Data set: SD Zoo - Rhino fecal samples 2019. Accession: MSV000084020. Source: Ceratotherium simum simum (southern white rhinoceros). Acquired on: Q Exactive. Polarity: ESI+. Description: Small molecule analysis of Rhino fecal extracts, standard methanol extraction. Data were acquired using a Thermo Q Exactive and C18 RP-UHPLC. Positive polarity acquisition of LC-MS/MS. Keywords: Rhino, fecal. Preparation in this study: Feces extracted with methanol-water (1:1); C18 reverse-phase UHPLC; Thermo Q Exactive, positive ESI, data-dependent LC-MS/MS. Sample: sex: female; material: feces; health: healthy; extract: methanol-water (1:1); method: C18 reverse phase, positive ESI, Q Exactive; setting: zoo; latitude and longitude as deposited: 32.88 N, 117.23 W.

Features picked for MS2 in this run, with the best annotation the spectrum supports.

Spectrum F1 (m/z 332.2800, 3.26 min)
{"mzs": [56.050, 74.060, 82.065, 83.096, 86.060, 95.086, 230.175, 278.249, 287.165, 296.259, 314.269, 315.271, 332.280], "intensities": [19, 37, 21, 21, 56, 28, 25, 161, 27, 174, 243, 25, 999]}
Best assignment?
Ion C18H38NO4+, likely [M+H]+ of C18H37NO4; structure open.
Peak assignments: 56.050: C3H6N+; 74.060: C3H8NO+; 82.065: C5H8N+; 86.060: C4H8NO+; 95.086: C7H11+; 230.175: C12H24NO3+; 278.249: C18H32NO+ (3 H2O lost); 296.259: C18H34NO2+ (2 H2O lost); 314.269: C18H36NO3+ (H2O lost); 332.280: C18H38NO4+ (precursor)

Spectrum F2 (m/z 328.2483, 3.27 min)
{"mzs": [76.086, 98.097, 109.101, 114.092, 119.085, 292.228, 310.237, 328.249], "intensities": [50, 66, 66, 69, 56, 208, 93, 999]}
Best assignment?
Composition C18H34NO4+; not identified further.
Peak assignments: 98.097: C6H12N+; 109.101: C8H13+; 114.092: C6H12NO+; 119.085: C9H11+; 292.228: C18H30NO2+ (2 H2O lost); 310.237: C18H32NO3+ (H2O lost); 328.249: C18H34NO4+ (precursor)

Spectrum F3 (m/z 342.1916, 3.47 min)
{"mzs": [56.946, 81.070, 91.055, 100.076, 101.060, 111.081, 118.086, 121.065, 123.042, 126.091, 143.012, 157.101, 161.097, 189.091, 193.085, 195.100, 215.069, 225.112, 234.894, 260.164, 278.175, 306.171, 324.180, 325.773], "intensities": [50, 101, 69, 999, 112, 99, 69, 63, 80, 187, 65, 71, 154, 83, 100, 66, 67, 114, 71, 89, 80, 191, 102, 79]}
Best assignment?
Composition C17H28NO6+; not identified further. Class: Carboxylic acids and derivatives.
Peak assignments: 81.070: C6H9+; 91.055: C7H7+; 100.076: C5H10NO+; 101.060: C5H9O2+; 111.081: C7H11O+; 118.086: C5H12NO2+; 121.065: C8H9O+; 126.091: C7H12NO+; 157.101: C12H13+; 161.097: C11H13O+; 225.112: C12H17O4+; 260.164: C16H22NO2+ (CH6O4 lost); 278.175: C16H24NO3+ (CH2O2 + H2O lost); 306.171: C17H24NO4+ (2 H2O lost); 324.180: C17H26NO5+ (H2O lost)

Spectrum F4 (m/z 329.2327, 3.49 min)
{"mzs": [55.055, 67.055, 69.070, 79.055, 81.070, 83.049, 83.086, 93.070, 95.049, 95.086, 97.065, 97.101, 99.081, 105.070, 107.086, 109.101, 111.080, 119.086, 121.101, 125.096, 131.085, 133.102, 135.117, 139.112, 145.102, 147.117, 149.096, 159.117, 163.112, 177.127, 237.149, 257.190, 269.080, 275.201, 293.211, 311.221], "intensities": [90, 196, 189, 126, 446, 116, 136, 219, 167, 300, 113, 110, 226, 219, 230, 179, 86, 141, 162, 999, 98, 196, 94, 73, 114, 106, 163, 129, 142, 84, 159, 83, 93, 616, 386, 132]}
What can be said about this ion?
Composition C18H33O5+; not identified further.
Peak assignments: 55.055: C4H7+; 67.055: C5H7+; 69.070: C5H9+; 79.055: C6H7+; 81.070: C6H9+; 83.049: C5H7O+; 83.086: C6H11+; 93.070: C7H9+; 95.049: C6H7O+; 95.086: C7H11+; 97.065: C6H9O+; 97.101: C7H13+; 99.081: C6H11O+; 105.070: C8H9+; 107.086: C8H11+; 109.101: C8H13+; 111.080: C7H11O+; 119.086: C9H11+; 121.101: C9H13+; 125.096: C8H13O+; 131.085: C10H11+; 133.102: C10H13+; 135.117: C10H15+; 139.112: C9H15O+; 145.102: C11H13+; 147.117: C11H15+; 149.096: C10H13O+; 159.117: C12H15+; 163.112: C11H15O+; 177.127: C12H17O+; 257.190: C18H25O+ (H8O4 lost); 275.201: C18H27O2+ (3 H2O lost); 293.211: C18H29O3+ (2 H2O lost); 311.221: C18H31O4+ (H2O lost)

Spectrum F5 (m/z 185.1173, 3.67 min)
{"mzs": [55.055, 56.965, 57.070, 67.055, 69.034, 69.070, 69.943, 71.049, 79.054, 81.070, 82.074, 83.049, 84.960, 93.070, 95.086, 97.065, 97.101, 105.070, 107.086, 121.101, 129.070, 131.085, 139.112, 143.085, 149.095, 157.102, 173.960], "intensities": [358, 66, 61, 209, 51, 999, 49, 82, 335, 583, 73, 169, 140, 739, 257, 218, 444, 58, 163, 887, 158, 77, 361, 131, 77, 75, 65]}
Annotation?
Ion C10H17O3+, likely [M+H]+ of C10H16O3; structure open.
Peak assignments: 55.055: C4H7+; 57.070: C4H9+; 67.055: C5H7+; 69.034: C4H5O+; 69.070: C5H9+; 71.049: C4H7O+; 79.054: C6H7+; 81.070: C6H9+; 83.049: C5H7O+; 93.070: C7H9+ (C3H8O3 lost); 95.086: C7H11+ (C3H6O3 lost); 97.065: C6H9O+ (C4H8O2 lost); 97.101: C7H13+ (C3H4O3 lost); 105.070: C8H9+ (C2H8O3 lost); 107.086: C8H11+ (C2H6O3 lost); 121.101: C9H13+ (CH2O2 + H2O lost); 131.085: C10H11+ (3 H2O lost); 139.112: C9H15O+ (CH2O2 lost); 149.095: C10H13O+ (2 H2O lost)
Possible structures (probability): Sebacic acid, O=C(O)CCCCCCCCC(=O)O as [M+H-H2O]+, p=0.07; oxacycloundecane-2,3-dione, O=C1CCCCCCCCOC1=O as [M+H]+, p=0.07; 9-methyloxecane-2,8-dione, CC1COC(=O)CCCCCC1=O as [M+H]+, p=0.05; oxacycloundecane-2,11-dione, O=C1CCCCCCCCC(=O)O1 as [M+H]+, p=0.04; 3-pentyloxane-2,6-dione, CCCCCC1CCC(=O)OC1=O as [M+H]+, p=0.03; other, p=0.74
